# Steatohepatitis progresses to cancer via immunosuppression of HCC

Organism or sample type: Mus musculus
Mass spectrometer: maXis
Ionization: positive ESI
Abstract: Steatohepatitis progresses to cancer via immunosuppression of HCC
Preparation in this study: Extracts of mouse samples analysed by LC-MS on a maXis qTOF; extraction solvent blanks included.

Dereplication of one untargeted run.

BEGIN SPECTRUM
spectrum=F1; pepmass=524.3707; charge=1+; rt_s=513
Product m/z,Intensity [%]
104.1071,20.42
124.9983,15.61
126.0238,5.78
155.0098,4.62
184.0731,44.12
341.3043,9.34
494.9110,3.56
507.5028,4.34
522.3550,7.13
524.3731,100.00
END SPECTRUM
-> Level 3: LPC 18:0 | C26H54NO7P | [M+H]+.
Peaks:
104.1071 = C5H14NO+
124.9983 = C2H6O4P+
155.0098 = C3H8O5P+
184.0731 = C5H15NO4P+
341.3043 = C21H41O3+
524.3731 = C26H55NO7P+ precursor

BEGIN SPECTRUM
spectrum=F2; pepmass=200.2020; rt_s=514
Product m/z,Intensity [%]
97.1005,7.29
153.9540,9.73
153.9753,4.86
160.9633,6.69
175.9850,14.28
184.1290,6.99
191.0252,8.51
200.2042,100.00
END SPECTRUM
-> Unknown.

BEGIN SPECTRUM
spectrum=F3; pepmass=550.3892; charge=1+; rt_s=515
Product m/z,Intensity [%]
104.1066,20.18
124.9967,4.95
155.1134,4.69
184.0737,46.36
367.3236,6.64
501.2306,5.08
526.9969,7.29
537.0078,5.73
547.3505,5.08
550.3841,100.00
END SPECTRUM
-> Lipid: LPC 20:1 (C28H56NO7P, [M+H]+). Double-bond position and branching are not determined.
Peaks:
104.1066 = C5H14NO+
550.3841 = C28H57NO7P+ precursor

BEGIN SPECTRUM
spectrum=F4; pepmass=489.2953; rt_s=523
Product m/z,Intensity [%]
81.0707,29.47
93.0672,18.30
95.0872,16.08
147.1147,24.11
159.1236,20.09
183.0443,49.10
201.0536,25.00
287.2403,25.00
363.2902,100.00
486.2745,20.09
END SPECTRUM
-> Not annotated.

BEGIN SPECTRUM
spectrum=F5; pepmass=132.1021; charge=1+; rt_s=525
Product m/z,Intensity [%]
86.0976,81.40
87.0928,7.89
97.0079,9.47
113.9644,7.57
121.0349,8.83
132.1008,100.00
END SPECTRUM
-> Likely formula C6H13NO2 ([M+H]+, ion C6H14NO2+). Estimated probability 0.95.
Peaks:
86.0976 = C5H12N+ (loss of CH2O2)
132.1008 = C6H14NO2+ precursor
Candidates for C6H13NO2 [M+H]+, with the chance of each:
0.37 Leucine, CC(C)CC(N)C(=O)O
0.03 Isoleucine, CCC(C)C(N)C(=O)O
0.60 none of these

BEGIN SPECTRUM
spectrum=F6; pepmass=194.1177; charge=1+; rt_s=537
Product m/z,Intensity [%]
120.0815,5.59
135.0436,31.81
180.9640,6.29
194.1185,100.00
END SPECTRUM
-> Likely formula C11H15NO2 ([M+H]+, ion C11H16NO2+). Estimated probability 0.92.
Peaks:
120.0815 = C8H10N+ (loss of C3H6O2)
135.0436 = C8H7O2+ (loss of C3H9N)
194.1185 = C11H16NO2+ precursor
Candidates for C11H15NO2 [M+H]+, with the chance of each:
0.07 CNC(C)Cc1cccc(C(=O)O)c1 (in silico)
0.04 1,3-Benzodioxolylbutanamine, CCC(N)Cc1ccc2c(c1)OCO2
0.04 N-(1,3-benzodioxol-5-ylmethyl)propan-2-amine, CC(C)NCc1ccc2c(c1)OCO2
0.85 none of these

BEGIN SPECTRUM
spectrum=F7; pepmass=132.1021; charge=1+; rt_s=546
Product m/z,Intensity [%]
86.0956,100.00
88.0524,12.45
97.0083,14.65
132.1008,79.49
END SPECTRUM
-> Likely formula C6H13NO2 ([M+H]+, ion C6H14NO2+). Estimated probability 0.93.
Peaks:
86.0956 = C5H12N+ (loss of CH2O2)
132.1008 = C6H14NO2+ precursor
Candidates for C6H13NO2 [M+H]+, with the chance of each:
0.30 Isoleucine, CCC(C)C(N)C(=O)O
0.04 Leucine, CC(C)CC(N)C(=O)O
0.66 none of these

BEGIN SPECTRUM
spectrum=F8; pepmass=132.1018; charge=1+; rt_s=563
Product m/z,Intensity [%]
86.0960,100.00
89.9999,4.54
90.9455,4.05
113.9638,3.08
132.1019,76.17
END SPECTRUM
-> Likely formula C6H13NO2 ([M+H]+, ion C6H14NO2+). Likely class: Carboxylic acids and derivatives. Estimated probability 0.90.
Peaks:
86.0960 = C5H12N+ (loss of CH2O2)
132.1019 = C6H14NO2+ precursor
Candidates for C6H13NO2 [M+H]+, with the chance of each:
0.30 Isoleucine, CCC(C)C(N)C(=O)O
0.05 Leucine, CC(C)CC(N)C(=O)O
0.65 none of these
